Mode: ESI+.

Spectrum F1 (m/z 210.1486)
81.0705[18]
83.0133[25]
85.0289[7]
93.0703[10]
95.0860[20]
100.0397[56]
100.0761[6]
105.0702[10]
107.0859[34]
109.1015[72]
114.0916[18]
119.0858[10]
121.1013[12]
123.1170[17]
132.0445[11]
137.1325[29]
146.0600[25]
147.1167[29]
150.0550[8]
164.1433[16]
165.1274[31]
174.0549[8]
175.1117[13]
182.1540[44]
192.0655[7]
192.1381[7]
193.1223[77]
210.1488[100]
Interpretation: Ion formula C12H20NO2+; adduct and structure open. RT 567 s.
Peaks:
81.0705 C6H9+
83.0133 C4H3O2+
85.0289 C4H5O2+
93.0703 C7H9+
95.0860 C7H11+
100.0397 C4H6NO2+
100.0761 C5H10NO+
105.0702 C8H9+
107.0859 C8H11+
109.1015 C8H13+
114.0916 C6H12NO+ (loss of C6H8O)
119.0858 C9H11+ (loss of C3H9NO2)
121.1013 C9H13+ (loss of C3H7NO2)
123.1170 C9H15+ (loss of C3H5NO2)
137.1325 C10H17+ (loss of C2H3NO2)
147.1167 C11H15+ (loss of CH5NO2)
164.1433 C11H18N+ (loss of CH2O2)
165.1274 C11H17O+ (loss of CH3NO)
175.1117 C12H15O+ (loss of H2O + NH3)
182.1540 C11H20NO+ (loss of CO)
192.1381 C12H18NO+ (loss of H2O)
193.1223 C12H17O2+ (loss of NH3)
210.1488 C12H20NO2+ precursor

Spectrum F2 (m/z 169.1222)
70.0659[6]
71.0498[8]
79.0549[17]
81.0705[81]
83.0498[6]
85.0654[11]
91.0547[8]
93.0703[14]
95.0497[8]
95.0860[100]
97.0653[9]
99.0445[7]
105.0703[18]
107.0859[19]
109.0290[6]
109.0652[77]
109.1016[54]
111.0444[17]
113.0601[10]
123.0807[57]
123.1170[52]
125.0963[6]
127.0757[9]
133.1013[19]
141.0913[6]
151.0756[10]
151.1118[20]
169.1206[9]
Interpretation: Ion formula C10H17O2+; adduct and structure open. RT 554 s.
Peaks:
71.0498 C4H7O+ (loss of C6H10O)
79.0549 C6H7+ (loss of C4H10O2)
81.0705 C6H9+ (loss of C4H8O2)
83.0498 C5H7O+ (loss of C5H10O)
85.0654 C5H9O+ (loss of C5H8O)
91.0547 C7H7+ (loss of C3H10O2)
93.0703 C7H9+ (loss of C3H8O2)
95.0497 C6H7O+ (loss of C4H10O)
95.0860 C7H11+ (loss of C3H6O2)
97.0653 C6H9O+ (loss of C4H8O)
99.0445 C5H7O2+ (loss of C5H10)
105.0703 C8H9+ (loss of C2H8O2)
107.0859 C8H11+ (loss of C2H6O2)
109.0652 C7H9O+ (loss of C3H8O)
109.1016 C8H13+ (loss of C2H4O2)
111.0444 C6H7O2+ (loss of C4H10)
113.0601 C6H9O2+ (loss of C4H8)
123.0807 C8H11O+ (loss of C2H6O)
123.1170 C9H15+ (loss of CH2O2)
125.0963 C8H13O+ (loss of C2H4O)
127.0757 C7H11O2+ (loss of C3H6)
133.1013 C10H13+ (loss of 2 H2O)
141.0913 C8H13O2+ (loss of C2H4)
151.1118 C10H15O+ (loss of H2O)
169.1206 C10H17O2+ precursor

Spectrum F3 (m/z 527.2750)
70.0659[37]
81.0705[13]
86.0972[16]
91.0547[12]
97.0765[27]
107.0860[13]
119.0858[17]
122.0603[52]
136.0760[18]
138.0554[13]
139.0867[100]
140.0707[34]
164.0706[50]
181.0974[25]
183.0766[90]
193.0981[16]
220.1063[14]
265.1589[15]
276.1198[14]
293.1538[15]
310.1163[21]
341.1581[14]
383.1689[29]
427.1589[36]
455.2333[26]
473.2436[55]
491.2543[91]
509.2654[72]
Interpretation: Ion C29H39N2O7+, likely [M+H]+ of C29H38N2O7; structure open. Likely class: Prenol lipids. RT 560 s.
Peaks:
70.0659 C4H8N+
81.0705 C6H9+
86.0972 C5H12N+
91.0547 C7H7+
97.0765 C5H9N2+
107.0860 C8H11+
119.0858 C9H11+
122.0603 C7H8NO+
136.0760 C8H10NO+
138.0554 C7H8NO2+
139.0867 C7H11N2O+
140.0707 C7H10NO2+
164.0706 C9H10NO2+
181.0974 C9H13N2O2+
183.0766 C8H11N2O3+
193.0981 C10H13N2O2+
265.1589 C19H21O+
293.1538 C20H21O2+
310.1163 C14H18N2O6+•
455.2333 C29H31N2O3+ (loss of H8O4)
473.2436 C29H33N2O4+ (loss of 3 H2O)
491.2543 C29H35N2O5+ (loss of 2 H2O)
509.2654 C29H37N2O6+ (loss of H2O)

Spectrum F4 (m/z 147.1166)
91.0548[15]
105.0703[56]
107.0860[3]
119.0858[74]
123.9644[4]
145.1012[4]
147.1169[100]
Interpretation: Ion formula C11H15+; adduct and structure open. RT 568 s.
Peaks:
91.0548 C7H7+ (loss of C4H8)
105.0703 C8H9+ (loss of C3H6)
107.0860 C8H11+ (loss of C3H4)
119.0858 C9H11+ (loss of C2H4)
147.1169 C11H15+ precursor

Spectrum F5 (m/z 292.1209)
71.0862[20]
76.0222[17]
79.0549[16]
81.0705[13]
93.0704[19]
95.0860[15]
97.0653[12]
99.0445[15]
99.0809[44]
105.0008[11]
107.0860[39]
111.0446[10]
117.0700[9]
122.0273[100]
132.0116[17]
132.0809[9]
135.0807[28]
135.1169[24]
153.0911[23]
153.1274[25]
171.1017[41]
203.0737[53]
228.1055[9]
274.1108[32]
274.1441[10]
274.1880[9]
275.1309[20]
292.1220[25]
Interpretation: Ion C12H22NO5S+, likely [M+H]+ of C12H21NO5S; structure open. Likely class: Carboxylic acids and derivatives. RT 556 s.
Peaks:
71.0862 C5H11+
76.0222 C2H6NS+
79.0549 C6H7+
81.0705 C6H9+
93.0704 C7H9+
95.0860 C7H11+
97.0653 C6H9O+
99.0445 C5H7O2+
99.0809 C6H11O+
105.0008 C3H5O2S+
107.0860 C8H11+
111.0446 C6H7O2+
117.0700 C9H9+
122.0273 C3H8NO2S+
132.0116 C4H6NO2S+
132.0809 C9H10N+
135.0807 C9H11O+
135.1169 C10H15+
153.0911 C9H13O2+
153.1274 C10H17O+
171.1017 C9H15O3+
203.0737 C9H15O3S+ (loss of C3H7NO2)
228.1055 C11H18NO2S+ (loss of CH2O2 + H2O)
274.1108 C12H20NO4S+ (loss of H2O)
292.1220 C12H22NO5S+ precursor

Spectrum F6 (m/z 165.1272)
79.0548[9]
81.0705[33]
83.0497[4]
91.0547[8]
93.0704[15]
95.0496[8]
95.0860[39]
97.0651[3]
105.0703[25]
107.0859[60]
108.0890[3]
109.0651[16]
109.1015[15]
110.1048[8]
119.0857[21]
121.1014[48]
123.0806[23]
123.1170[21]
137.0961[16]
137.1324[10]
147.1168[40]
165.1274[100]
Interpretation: Ion formula C11H17O+; adduct and structure open. Likely class: Organooxygen compounds. May be an in-source fragment of F1. RT 568 s.
Peaks:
79.0548 C6H7+ (loss of C5H10O)
81.0705 C6H9+ (loss of C5H8O)
83.0497 C5H7O+ (loss of C6H10)
91.0547 C7H7+ (loss of C4H10O)
93.0704 C7H9+ (loss of C4H8O)
95.0496 C6H7O+ (loss of C5H10)
95.0860 C7H11+ (loss of C4H6O)
97.0651 C6H9O+ (loss of C5H8)
105.0703 C8H9+ (loss of C3H8O)
107.0859 C8H11+ (loss of C3H6O)
109.0651 C7H9O+ (loss of C4H8)
109.1015 C8H13+ (loss of C3H4O)
119.0857 C9H11+ (loss of C2H6O)
121.1014 C9H13+ (loss of C2H4O)
123.0806 C8H11O+ (loss of C3H6)
123.1170 C9H15+ (loss of C2H2O)
137.0961 C9H13O+ (loss of C2H4)
137.1324 C10H17+ (loss of CO)
147.1168 C11H15+ (loss of H2O)
165.1274 C11H17O+ precursor

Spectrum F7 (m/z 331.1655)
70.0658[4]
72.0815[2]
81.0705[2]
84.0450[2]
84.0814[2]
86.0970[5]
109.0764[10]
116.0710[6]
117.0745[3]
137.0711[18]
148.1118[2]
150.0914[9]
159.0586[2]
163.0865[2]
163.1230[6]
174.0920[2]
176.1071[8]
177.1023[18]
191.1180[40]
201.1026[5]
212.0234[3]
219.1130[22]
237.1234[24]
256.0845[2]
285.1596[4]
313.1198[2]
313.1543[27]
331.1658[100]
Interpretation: Ion C18H23N2O4+, likely [M+H]+ of C18H22N2O4; structure open. RT 544 s.
Peaks:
70.0658 C4H8N+
72.0815 C4H10N+
81.0705 C6H9+
84.0450 C4H6NO+
84.0814 C5H10N+
86.0970 C5H12N+
109.0764 C6H9N2+
116.0710 C5H10NO2+
137.0711 C7H9N2O+
148.1118 C10H14N+
150.0914 C9H12NO+
163.0865 C9H11N2O+
163.1230 C10H15N2+
174.0920 C11H12NO+
176.1071 C11H14NO+
177.1023 C10H13N2O+
191.1180 C11H15N2O+
201.1026 C12H13N2O+
219.1130 C12H15N2O2+
237.1234 C12H17N2O3+ (loss of C6H6O)
285.1596 C17H21N2O2+ (loss of CH2O2)
313.1543 C18H21N2O3+ (loss of H2O)
331.1658 C18H23N2O4+ precursor

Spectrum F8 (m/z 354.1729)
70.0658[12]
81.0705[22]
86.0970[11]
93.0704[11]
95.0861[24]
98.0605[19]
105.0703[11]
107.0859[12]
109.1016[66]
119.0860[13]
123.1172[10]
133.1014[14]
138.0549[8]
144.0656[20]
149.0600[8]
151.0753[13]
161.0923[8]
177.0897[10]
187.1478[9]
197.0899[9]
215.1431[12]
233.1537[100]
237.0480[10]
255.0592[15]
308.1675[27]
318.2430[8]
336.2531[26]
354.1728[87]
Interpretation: Ion C18H28NO4S+, likely [M+H]+ of C18H27NO4S; structure open. RT 553 s.
Peaks:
70.0658 C4H8N+
81.0705 C6H9+
86.0970 C5H12N+
93.0704 C7H9+
95.0861 C7H11+
98.0605 C5H8NO+
105.0703 C8H9+
107.0859 C8H11+
109.1016 C8H13+
119.0860 C9H11+
123.1172 C9H15+
133.1014 C10H13+
138.0549 C7H8NO2+
144.0656 C6H10NO3+
149.0600 C9H9O2+
151.0753 C9H11O2+
187.1478 C14H19+
215.1431 C15H19O+
233.1537 C15H21O2+
308.1675 C17H26NO2S+ (loss of CH2O2)
354.1728 C18H28NO4S+ precursor

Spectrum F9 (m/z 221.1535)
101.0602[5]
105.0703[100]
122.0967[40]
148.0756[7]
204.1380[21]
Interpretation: Ion C14H21O2+, likely [M+H]+ of C14H20O2; structure open. RT 553 s.
Structure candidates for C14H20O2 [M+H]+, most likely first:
2-Phenylethyl hexanoate, CCCCCC(=O)OCCc1ccccc1 (0.47)
none of these (0.53)
Peaks:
101.0602 C5H9O2+
105.0703 C8H9+

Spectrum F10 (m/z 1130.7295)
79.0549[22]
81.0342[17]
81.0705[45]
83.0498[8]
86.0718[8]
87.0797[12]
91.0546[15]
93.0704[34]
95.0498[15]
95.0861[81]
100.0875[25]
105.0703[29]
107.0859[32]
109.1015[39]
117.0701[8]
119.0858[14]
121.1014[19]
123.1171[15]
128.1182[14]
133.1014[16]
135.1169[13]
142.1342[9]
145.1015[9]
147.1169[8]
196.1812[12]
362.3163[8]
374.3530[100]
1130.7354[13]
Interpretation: Ion formula C58H104N3O18+; adduct and structure open. Likely class: Macrolides and analogues. RT 566 s.
Peaks:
79.0549 C6H7+
81.0342 C5H5O+
81.0705 C6H9+
83.0498 C5H7O+
86.0718 C3H8N3+
87.0797 C5H11O+
91.0546 C7H7+
93.0704 C7H9+
95.0498 C6H7O+
95.0861 C7H11+
100.0875 C4H10N3+
105.0703 C8H9+
107.0859 C8H11+
109.1015 C8H13+
117.0701 C9H9+
119.0858 C9H11+
121.1014 C9H13+
123.1171 C9H15+
128.1182 C6H14N3+
133.1014 C10H13+
135.1169 C10H15+
142.1342 C7H16N3+
145.1015 C11H13+
147.1169 C11H15+
196.1812 C11H22N3+
362.3163 C22H40N3O+
374.3530 C24H44N3+
1130.7354 C58H104N3O18+ precursor

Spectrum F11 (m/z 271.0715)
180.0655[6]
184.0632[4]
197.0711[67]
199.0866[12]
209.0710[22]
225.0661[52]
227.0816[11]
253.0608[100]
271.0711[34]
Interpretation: Ion C14H11N2O4+, likely [M+H]+ of C14H10N2O4; structure open. RT 553 s.
Peaks:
197.0711 C12H9N2O+ (loss of C2H2O3)
199.0866 C12H11N2O+ (loss of C2O3)
209.0710 C13H9N2O+ (loss of CH2O3)
225.0661 C13H9N2O2+ (loss of CH2O2)
227.0816 C13H11N2O2+ (loss of CO2)
253.0608 C14H9N2O3+ (loss of H2O)
271.0711 C14H11N2O4+ precursor

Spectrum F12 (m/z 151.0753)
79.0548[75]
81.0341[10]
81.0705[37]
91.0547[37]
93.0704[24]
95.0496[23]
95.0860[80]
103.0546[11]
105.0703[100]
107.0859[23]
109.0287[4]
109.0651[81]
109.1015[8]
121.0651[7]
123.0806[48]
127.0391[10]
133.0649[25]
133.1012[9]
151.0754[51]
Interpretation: Ion formula C9H11O2+; adduct and structure open. RT 563 s.
Peaks:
79.0548 C6H7+ (loss of C3H4O2)
81.0341 C5H5O+ (loss of C4H6O)
81.0705 C6H9+ (loss of C3H2O2)
91.0547 C7H7+ (loss of C2H4O2)
93.0704 C7H9+ (loss of C2H2O2)
95.0496 C6H7O+ (loss of C3H4O)
95.0860 C7H11+ (loss of C2O2)
103.0546 C8H7+ (loss of CH4O2)
105.0703 C8H9+ (loss of CH2O2)
107.0859 C8H11+ (loss of CO2)
109.0287 C6H5O2+ (loss of C3H6)
109.0651 C7H9O+ (loss of C2H2O)
121.0651 C8H9O+ (loss of CH2O)
123.0806 C8H11O+ (loss of CO)
133.0649 C9H9O+ (loss of H2O)
151.0754 C9H11O2+ precursor

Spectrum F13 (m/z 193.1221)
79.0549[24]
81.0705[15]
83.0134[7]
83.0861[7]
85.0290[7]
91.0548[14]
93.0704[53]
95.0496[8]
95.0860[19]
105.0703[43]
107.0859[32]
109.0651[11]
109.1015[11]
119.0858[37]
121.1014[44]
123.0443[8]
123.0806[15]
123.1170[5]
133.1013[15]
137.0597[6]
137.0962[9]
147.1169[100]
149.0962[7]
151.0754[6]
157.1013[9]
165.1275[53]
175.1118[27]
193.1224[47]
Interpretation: Ion formula C12H17O2+; adduct and structure open. RT 568 s.
Peaks:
79.0549 C6H7+
81.0705 C6H9+
83.0134 C4H3O2+
83.0861 C6H11+
85.0290 C4H5O2+
91.0548 C7H7+
93.0704 C7H9+
95.0496 C6H7O+ (loss of C6H10O)
95.0860 C7H11+ (loss of C5H6O2)
105.0703 C8H9+ (loss of C4H8O2)
107.0859 C8H11+ (loss of C4H6O2)
109.0651 C7H9O+ (loss of C5H8O)
109.1015 C8H13+ (loss of C4H4O2)
119.0858 C9H11+ (loss of C3H6O2)
121.1014 C9H13+ (loss of C3H4O2)
123.0443 C7H7O2+ (loss of C5H10)
123.0806 C8H11O+ (loss of C4H6O)
123.1170 C9H15+ (loss of C3H2O2)
133.1013 C10H13+ (loss of C2H4O2)
137.0597 C8H9O2+ (loss of C4H8)
137.0962 C9H13O+ (loss of C3H4O)
147.1169 C11H15+ (loss of CH2O2)
149.0962 C10H13O+ (loss of C2H4O)
151.0754 C9H11O2+ (loss of C3H6)
157.1013 C12H13+ (loss of 2 H2O)
165.1275 C11H17O+ (loss of CO)
175.1118 C12H15O+ (loss of H2O)
193.1224 C12H17O2+ precursor

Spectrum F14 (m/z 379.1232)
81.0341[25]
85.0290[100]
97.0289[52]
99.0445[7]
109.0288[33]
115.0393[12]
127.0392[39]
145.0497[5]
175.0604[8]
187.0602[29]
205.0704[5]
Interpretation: Tentative composition C15H23O11+. RT 563 s.
Peaks:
81.0341 C5H5O+
85.0290 C4H5O2+
97.0289 C5H5O2+
99.0445 C5H7O2+
109.0288 C6H5O2+
115.0393 C5H7O3+
127.0392 C6H7O3+
145.0497 C6H9O4+
175.0604 C7H11O5+
187.0602 C8H11O5+
205.0704 C8H13O6+

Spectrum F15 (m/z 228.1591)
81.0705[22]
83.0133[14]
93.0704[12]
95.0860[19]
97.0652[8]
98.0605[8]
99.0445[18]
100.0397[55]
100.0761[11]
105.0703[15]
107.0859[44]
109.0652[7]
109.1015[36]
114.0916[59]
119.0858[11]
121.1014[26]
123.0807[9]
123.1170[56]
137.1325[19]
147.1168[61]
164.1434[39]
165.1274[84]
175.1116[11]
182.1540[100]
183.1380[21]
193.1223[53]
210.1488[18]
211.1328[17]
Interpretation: Ion formula C12H22NO3+; adduct and structure open. RT 567 s.
Peaks:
81.0705 C6H9+
83.0133 C4H3O2+
93.0704 C7H9+
95.0860 C7H11+
97.0652 C6H9O+
98.0605 C5H8NO+
99.0445 C5H7O2+
100.0397 C4H6NO2+
100.0761 C5H10NO+
105.0703 C8H9+
107.0859 C8H11+
109.0652 C7H9O+
109.1015 C8H13+
114.0916 C6H12NO+
119.0858 C9H11+
121.1014 C9H13+
123.0807 C8H11O+
123.1170 C9H15+
137.1325 C10H17+ (loss of C2H5NO3)
147.1168 C11H15+ (loss of CH7NO3)
164.1434 C11H18N+ (loss of CH2O2 + H2O)
165.1274 C11H17O+ (loss of CH5NO2)
175.1116 C12H15O+ (loss of 2 H2O + NH3)
182.1540 C11H20NO+ (loss of CH2O2)
183.1380 C11H19O2+ (loss of CH3NO)
193.1223 C12H17O2+ (loss of H2O + NH3)
210.1488 C12H20NO2+ (loss of H2O)
211.1328 C12H19O3+ (loss of NH3)

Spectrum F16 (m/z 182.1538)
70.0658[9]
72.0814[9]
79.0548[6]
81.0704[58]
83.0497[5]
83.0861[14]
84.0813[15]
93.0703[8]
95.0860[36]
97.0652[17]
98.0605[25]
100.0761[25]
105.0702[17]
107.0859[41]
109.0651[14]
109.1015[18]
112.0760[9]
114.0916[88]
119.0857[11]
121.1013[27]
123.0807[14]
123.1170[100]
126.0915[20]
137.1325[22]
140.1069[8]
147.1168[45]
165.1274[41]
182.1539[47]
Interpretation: Ion formula C11H20NO+; adduct and structure open. RT 567 s.
Peaks:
70.0658 C4H8N+
72.0814 C4H10N+
79.0548 C6H7+
81.0704 C6H9+
83.0497 C5H7O+ (loss of C6H13N)
83.0861 C6H11+ (loss of C5H9NO)
84.0813 C5H10N+ (loss of C6H10O)
93.0703 C7H9+ (loss of C4H11NO)
95.0860 C7H11+ (loss of C4H9NO)
97.0652 C6H9O+ (loss of C5H11N)
98.0605 C5H8NO+ (loss of C6H12)
100.0761 C5H10NO+ (loss of C6H10)
105.0702 C8H9+ (loss of C3H11NO)
107.0859 C8H11+ (loss of C3H9NO)
109.0651 C7H9O+ (loss of C4H11N)
109.1015 C8H13+ (loss of C3H7NO)
112.0760 C6H10NO+ (loss of C5H10)
114.0916 C6H12NO+ (loss of C5H8)
119.0857 C9H11+ (loss of C2H9NO)
121.1013 C9H13+ (loss of C2H7NO)
123.0807 C8H11O+ (loss of C3H9N)
123.1170 C9H15+ (loss of C2H5NO)
126.0915 C7H12NO+ (loss of C4H8)
137.1325 C10H17+ (loss of CH3NO)
140.1069 C8H14NO+ (loss of C3H6)
147.1168 C11H15+ (loss of H2O + NH3)
165.1274 C11H17O+ (loss of NH3)
182.1539 C11H20NO+ precursor

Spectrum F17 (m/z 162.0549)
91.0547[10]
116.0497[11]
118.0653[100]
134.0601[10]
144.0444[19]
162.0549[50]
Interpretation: [M+H]+, C9H7NO2, c1ccc2[nH]cc(C(=O)O)c2c1, Indole-3-carboxylic acid [level 2]. Class: Organoheterocyclic compounds > Indoles and derivatives. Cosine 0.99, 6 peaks. RT 549 s.
Peaks:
91.0547 C7H7+ (loss of C2HNO2)
116.0497 C8H6N+ (loss of CH2O2)
118.0653 C8H8N+ (loss of CO2)
134.0601 C8H8NO+ (loss of CO)
144.0444 C9H6NO+ (loss of H2O)
162.0549 C9H8NO2+ precursor

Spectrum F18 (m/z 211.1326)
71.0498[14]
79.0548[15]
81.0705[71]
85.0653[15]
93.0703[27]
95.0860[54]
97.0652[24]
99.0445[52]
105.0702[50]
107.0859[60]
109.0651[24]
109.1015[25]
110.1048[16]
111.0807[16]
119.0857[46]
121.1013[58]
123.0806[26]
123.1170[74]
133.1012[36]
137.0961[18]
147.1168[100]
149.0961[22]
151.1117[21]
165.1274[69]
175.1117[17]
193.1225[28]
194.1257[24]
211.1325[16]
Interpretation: Ion formula C12H19O3+; adduct and structure open. Co-elutes with F15, which gives this ion as a fragment: possibly formed in the source. RT 568 s.
Peaks:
71.0498 C4H7O+
79.0548 C6H7+
81.0705 C6H9+
85.0653 C5H9O+
93.0703 C7H9+
95.0860 C7H11+
97.0652 C6H9O+
99.0445 C5H7O2+
105.0702 C8H9+
107.0859 C8H11+
109.0651 C7H9O+
109.1015 C8H13+
111.0807 C7H11O+
119.0857 C9H11+ (loss of C3H8O3)
121.1013 C9H13+ (loss of C3H6O3)
123.0806 C8H11O+ (loss of C4H8O2)
123.1170 C9H15+ (loss of C3H4O3)
133.1012 C10H13+ (loss of C2H6O3)
137.0961 C9H13O+ (loss of C3H6O2)
147.1168 C11H15+ (loss of CH2O2 + H2O)
149.0961 C10H13O+ (loss of C2H6O2)
151.1117 C10H15O+ (loss of C2H4O2)
165.1274 C11H17O+ (loss of CH2O2)
175.1117 C12H15O+ (loss of 2 H2O)
193.1225 C12H17O2+ (loss of H2O)
211.1325 C12H19O3+ precursor

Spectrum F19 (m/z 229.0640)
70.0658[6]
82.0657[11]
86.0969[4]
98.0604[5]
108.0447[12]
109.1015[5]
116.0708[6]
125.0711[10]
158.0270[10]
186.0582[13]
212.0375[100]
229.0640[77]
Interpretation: Ion formula C9H13N2O3S+; adduct and structure open. Likely class: Carboxylic acids and derivatives. RT 552 s.
Peaks:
70.0658 C4H8N+
82.0657 C5H8N+
98.0604 C5H8NO+
108.0447 C6H6NO+
109.1015 C8H13+
116.0708 C5H10NO2+
125.0711 C6H9N2O+
158.0270 C6H8NO2S+ (loss of C3H5NO)
186.0582 C8H12NO2S+ (loss of HNCO)
212.0375 C9H10NO3S+ (loss of NH3)
229.0640 C9H13N2O3S+ precursor

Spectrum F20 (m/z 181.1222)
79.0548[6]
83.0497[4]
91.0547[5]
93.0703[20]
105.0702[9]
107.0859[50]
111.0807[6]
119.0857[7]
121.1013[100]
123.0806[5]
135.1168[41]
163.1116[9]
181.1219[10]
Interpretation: Level 3: C11H16O2 | [M+H]+ | Dihydroactinidiolide or isomer | CC1(C)CCCC2(C)OC(=O)C=C12. (Organoheterocyclic compounds > Benzofurans). RT 556 s.
Peaks:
79.0548 C6H7+
91.0547 C7H7+ (loss of C4H10O2)
93.0703 C7H9+ (loss of C4H8O2)
105.0702 C8H9+ (loss of C3H8O2)
107.0859 C8H11+ (loss of C3H6O2)
111.0807 C7H11O+ (loss of C4H6O)
119.0857 C9H11+ (loss of C2H6O2)
121.1013 C9H13+ (loss of C2H4O2)
123.0806 C8H11O+ (loss of C3H6O)
135.1168 C10H15+ (loss of CH2O2)
163.1116 C11H15O+ (loss of H2O)
181.1219 C11H17O2+ precursor

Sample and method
Source: Streptomyces clavuligerus
Study design: Streptomyces clavuligerus wild type and strains overexpressing frr, rpsL or rpsL variants (K88E, L90K, R94G) were grown on solid media and extracted with methanol or ethyl acetate. Untargeted LC-MS/MS and molecular networking were used to find specialized metabolites, including ones from silent gene clusters.
Sample: strain: ATCC 27064
Dataset: Streptomyces clavuligerus Lab
Keywords: Specialized metabolites
